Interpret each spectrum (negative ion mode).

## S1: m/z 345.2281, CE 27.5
strong (>30%): 345.228 [C18H33O6- (precursor)] 59.014 [C2H3O2-]
medium (5-30%): 327.218 [C18H31O5- (loss of H2O)] 139.113 [C9H15O-] 139.076 [C8H11O2-] 127.113 [C8H15O-] 123.045 [C7H7O2-] 96.960
weak (<5%): 307.088 285.911 229.145 [C12H21O4-] 171.103 159.103 155.107 [C9H15O2-] 130.033 127.076 111.081 109.066 [C7H9O-] 96.060 83.051 73.030 [C3H5O2-] 71.014
-> Ion C18H33O6-, likely [M-H]- of C18H34O6; structure open. (p = 0.91).

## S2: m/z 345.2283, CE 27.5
strong (>30%): 345.228 [C18H33O6- (precursor)] 201.113 [C10H17O4-] 171.103 [C9H15O3-]
medium (5-30%): 127.113 125.097 [C8H13O-]
weak (<5%): 327.217 309.209 [C18H29O4- (loss of 2 H2O)] 248.116 202.117 199.098 183.102 172.106 165.092 155.108 [C9H15O2-] 143.108 [C8H15O2-] 137.097 [C9H13O-] 123.082 113.097 97.066 96.960 59.014 [C2H3O2-] 57.034
-> Level 3: related to FA 18:2;O3, with +H2O (+18.0106 Da). 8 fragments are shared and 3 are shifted. Ion formula C18H33O6-. Likely change: water added: a hydrated form, or a less dehydrated ion of the same compound. The scaffold is a hypothesis. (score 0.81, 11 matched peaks).

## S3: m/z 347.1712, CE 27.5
strong (>30%): 347.171 [C16H27O8- (precursor)] 101.024 [C4H5O3-] 71.014 [C3H3O2-] 59.014 [C2H3O2-]
medium (5-30%): 185.118 [C10H17O3-] 161.046 [C6H9O5-] 113.025 [C5H5O3-] 99.009 [C4H3O3-] 89.024 [C3H5O3-] 85.030 [C4H5O2-] 83.014 [C4H3O2-] 73.030 [C3H5O2-] 55.019 [C3H3O-]
weak (<5%): 303.181 167.108 [C10H15O2-] 125.025 [C6H5O3-] 119.035 [C4H7O4-] 95.014 [C5H3O2-] 87.009 [C3H3O3-] 72.993 [C2HO3-] 58.006 57.034 [C3H5O-]
-> Ion C16H27O8-, likely [M-H]- of C16H28O8; structure open. (p = 0.96).

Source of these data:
Species named by the depositors: Lycium chinense
Instrument: Q Exactive
Data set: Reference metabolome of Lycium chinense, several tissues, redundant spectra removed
